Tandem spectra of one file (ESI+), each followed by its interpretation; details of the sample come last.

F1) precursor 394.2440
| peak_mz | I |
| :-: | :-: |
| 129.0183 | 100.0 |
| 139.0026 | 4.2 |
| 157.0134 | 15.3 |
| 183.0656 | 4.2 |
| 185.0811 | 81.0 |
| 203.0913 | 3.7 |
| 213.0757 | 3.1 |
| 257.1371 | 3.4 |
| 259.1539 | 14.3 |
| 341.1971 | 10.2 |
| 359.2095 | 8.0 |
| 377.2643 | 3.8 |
Ion C18H36NO8+, likely [M+NH4]+ of C18H32O8; structure open. Estimated probability 1.00. It comes off at 9.4 min.
Assigned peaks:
129.0183: C5H5O4+
157.0134: C6H5O5+
183.0656: C9H11O4+
185.0811: C9H13O4+
259.1539: C13H23O5+
341.1971: C18H29O6+

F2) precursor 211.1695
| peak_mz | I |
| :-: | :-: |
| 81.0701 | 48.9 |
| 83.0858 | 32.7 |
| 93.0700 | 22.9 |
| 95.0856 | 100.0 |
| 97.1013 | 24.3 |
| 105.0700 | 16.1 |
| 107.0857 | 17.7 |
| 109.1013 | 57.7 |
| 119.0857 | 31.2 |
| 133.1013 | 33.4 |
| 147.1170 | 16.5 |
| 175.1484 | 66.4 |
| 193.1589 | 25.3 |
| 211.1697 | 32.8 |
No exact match. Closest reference: 3-hydroxylauric acid, CCCCCCCCCC(O)CC(=O)O ([M+H-H2O]+ 199.1693), shifted by +12.0000 (+C). Ion formula C13H23O2+. The scaffold is a hypothesis. It comes off at 9.3 min.
Assigned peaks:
81.0701: C6H9+
83.0858: C6H11+
93.0700: C7H9+
95.0856: C7H11+
97.1013: C7H13+
105.0700: C8H9+
107.0857: C8H11+
109.1013: C8H13+
133.1013: C10H13+
147.1170: C11H15+
175.1484: C13H19+
193.1589: C13H21O+
211.1697: C13H23O2+ (precursor)

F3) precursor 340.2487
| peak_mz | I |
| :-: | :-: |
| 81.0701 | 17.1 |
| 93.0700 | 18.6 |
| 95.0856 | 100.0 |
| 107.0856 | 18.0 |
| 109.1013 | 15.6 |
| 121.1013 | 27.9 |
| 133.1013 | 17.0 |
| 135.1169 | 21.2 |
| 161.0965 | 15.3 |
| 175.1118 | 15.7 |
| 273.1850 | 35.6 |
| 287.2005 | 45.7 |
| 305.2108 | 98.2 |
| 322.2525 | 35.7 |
Ion C19H34NO4+, likely [M+NH4]+ of C19H30O4; structure open. Estimated probability 0.95. It comes off at 9.4 min.
Assigned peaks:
81.0701: C6H9+
93.0700: C7H9+
95.0856: C7H11+
107.0856: C8H11+
109.1013: C8H13+
121.1013: C9H13+
133.1013: C10H13+
135.1169: C10H15+
161.0965: C11H13O+
175.1118: C12H15O+
273.1850: C18H25O2+
287.2005: C19H27O2+
305.2108: C19H29O3+

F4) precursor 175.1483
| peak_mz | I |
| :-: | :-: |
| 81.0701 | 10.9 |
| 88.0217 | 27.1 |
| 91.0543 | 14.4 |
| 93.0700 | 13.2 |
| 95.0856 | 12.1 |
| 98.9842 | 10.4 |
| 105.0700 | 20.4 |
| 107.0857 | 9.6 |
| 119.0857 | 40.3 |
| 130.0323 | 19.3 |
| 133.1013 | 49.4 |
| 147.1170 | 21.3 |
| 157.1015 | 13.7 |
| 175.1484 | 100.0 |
Composition C13H19+; not identified further. Estimated probability 1.00. It comes off at 9.3 min.
Assigned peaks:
81.0701: C6H9+
91.0543: C7H7+
93.0700: C7H9+
95.0856: C7H11+
105.0700: C8H9+
107.0857: C8H11+
119.0857: C9H11+
133.1013: C10H13+
147.1170: C11H15+
175.1484: C13H19+ (precursor)
Possible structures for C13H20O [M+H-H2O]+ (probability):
2,5,5-trimethyl-1,3,6,7-tetrahydronaphthalen-2-ol, CC1(O)CC=C2C(=CCCC2(C)C)C1, p=0.12
CC1=CC2=CC(O)CC(C)(C)C2CC1 (in silico), p=0.03
none of these, p=0.85

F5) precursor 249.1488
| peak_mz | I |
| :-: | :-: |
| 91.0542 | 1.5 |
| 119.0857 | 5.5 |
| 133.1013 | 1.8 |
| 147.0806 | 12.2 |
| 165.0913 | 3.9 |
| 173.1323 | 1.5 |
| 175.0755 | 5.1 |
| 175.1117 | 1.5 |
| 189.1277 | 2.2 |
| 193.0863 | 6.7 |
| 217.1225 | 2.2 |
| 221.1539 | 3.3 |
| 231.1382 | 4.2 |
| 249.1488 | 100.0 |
Composition C15H21O3+; not identified further. Estimated probability 1.00. It comes off at 9.5 min.
Assigned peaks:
91.0542: C7H7+
119.0857: C9H11+
133.1013: C10H13+
147.0806: C10H11O+
165.0913: C10H13O2+
173.1323: C13H17+
175.0755: C11H11O2+
175.1117: C12H15O+
189.1277: C13H17O+
193.0863: C11H13O3+
217.1225: C14H17O2+
221.1539: C14H21O2+
231.1382: C15H19O2+
249.1488: C15H21O3+ (precursor)

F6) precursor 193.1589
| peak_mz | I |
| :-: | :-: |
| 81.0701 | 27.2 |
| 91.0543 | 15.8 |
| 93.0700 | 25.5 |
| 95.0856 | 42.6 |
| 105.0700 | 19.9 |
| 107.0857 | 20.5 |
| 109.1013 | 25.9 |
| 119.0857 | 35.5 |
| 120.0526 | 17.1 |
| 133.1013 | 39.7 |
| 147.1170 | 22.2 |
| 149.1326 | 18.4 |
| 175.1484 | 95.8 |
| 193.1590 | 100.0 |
Composition C13H21O+; not identified further. May be an in-source fragment. Estimated probability 1.00. Co-elutes with F2, which gives this ion as a fragment: possibly formed in the source. It comes off at 9.3 min.
Assigned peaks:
81.0701: C6H9+
91.0543: C7H7+
93.0700: C7H9+
95.0856: C7H11+
105.0700: C8H9+
107.0857: C8H11+
109.1013: C8H13+
119.0857: C9H11+
133.1013: C10H13+
147.1170: C11H15+
149.1326: C11H17+
175.1484: C13H19+
193.1590: C13H21O+ (precursor)

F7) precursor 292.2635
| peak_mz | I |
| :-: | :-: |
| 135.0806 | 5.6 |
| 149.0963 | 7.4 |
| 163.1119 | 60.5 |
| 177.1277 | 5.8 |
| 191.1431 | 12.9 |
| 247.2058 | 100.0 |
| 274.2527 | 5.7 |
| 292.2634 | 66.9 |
Composition C19H34NO+; not identified further. Likely class: Benzene and substituted derivatives. Estimated probability 1.00. It comes off at 9.2 min.
Assigned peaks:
135.0806: C9H11O+
149.0963: C10H13O+
163.1119: C11H15O+
177.1277: C12H17O+
191.1431: C13H19O+
247.2058: C17H27O+
274.2527: C19H32N+
292.2634: C19H34NO+ (precursor)

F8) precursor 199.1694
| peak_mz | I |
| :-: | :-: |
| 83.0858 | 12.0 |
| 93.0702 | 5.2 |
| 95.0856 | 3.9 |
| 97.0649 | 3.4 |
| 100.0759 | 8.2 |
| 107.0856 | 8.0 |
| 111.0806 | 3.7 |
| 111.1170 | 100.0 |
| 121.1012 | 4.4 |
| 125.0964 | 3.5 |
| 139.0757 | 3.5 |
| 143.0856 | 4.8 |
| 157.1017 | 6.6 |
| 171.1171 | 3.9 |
Composition C12H23O2+; not identified further. Estimated probability 1.00. It comes off at 9.5 min.
Assigned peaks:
83.0858: C6H11+
93.0702: C7H9+
107.0856: C8H11+
111.1170: C8H15+
121.1012: C9H13+

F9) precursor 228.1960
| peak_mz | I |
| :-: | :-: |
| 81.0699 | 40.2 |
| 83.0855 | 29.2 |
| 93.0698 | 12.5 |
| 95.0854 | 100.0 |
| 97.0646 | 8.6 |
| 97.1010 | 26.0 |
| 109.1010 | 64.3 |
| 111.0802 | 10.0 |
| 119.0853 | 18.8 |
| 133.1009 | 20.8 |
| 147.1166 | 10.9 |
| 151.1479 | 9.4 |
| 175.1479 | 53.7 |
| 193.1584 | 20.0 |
Composition C13H26NO2+; not identified further. Likely class: Fatty Acyls. Estimated probability 1.00. It comes off at 9.3 min.
Assigned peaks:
81.0699: C6H9+
83.0855: C6H11+
93.0698: C7H9+
95.0854: C7H11+
97.0646: C6H9O+
97.1010: C7H13+
109.1010: C8H13+
111.0802: C7H11O+
119.0853: C9H11+
133.1009: C10H13+
147.1166: C11H15+
151.1479: C11H19+
175.1479: C13H19+
193.1584: C13H21O+

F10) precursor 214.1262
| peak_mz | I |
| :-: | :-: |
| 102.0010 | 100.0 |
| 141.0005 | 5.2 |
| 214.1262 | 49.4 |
C11H19NOS, seen as [M+H]+; assigned to Octhilinone, CCCCCCCCn1sccc1=O. Estimated probability 0.97. It comes off at 9.4 min.
Assigned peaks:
102.0010: C3H4NOS+
214.1262: C11H20NOS+ (precursor)
Possible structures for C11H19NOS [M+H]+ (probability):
Octhilinone, CCCCCCCCn1sccc1=O, p=0.97
none of these, p=0.03

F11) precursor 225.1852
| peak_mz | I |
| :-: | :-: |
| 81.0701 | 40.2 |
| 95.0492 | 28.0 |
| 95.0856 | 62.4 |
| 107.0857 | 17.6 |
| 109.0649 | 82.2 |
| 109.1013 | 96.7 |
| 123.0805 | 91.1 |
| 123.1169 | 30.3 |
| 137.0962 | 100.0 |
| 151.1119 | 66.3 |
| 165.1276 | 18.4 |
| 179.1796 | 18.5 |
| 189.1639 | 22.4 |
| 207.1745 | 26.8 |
Composition C14H25O2+; not identified further. Estimated probability 1.00. It comes off at 9.5 min.
Assigned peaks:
81.0701: C6H9+
95.0492: C6H7O+
95.0856: C7H11+
107.0857: C8H11+
109.0649: C7H9O+
109.1013: C8H13+
123.0805: C8H11O+
123.1169: C9H15+
137.0962: C9H13O+
151.1119: C10H15O+
165.1276: C11H17O+
179.1796: C13H23+
189.1639: C14H21+
207.1745: C14H23O+

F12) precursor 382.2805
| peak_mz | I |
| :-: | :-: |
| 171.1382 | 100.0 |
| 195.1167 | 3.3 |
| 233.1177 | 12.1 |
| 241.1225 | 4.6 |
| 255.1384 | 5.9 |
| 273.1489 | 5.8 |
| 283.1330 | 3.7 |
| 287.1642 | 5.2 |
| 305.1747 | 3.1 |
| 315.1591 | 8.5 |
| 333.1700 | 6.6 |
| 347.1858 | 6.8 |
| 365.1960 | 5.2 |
Ion C18H40NO7+, likely [M+NH4]+ of C18H36O7; structure open. Likely class: Fatty Acyls. Estimated probability 0.95. It comes off at 9.2 min.
Assigned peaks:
171.1382: C10H19O2+

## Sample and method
Organism listed for the study: Coral reef
Sample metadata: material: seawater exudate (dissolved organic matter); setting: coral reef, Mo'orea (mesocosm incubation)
Data set: IIN - Coral Reef Metabolites Moorea
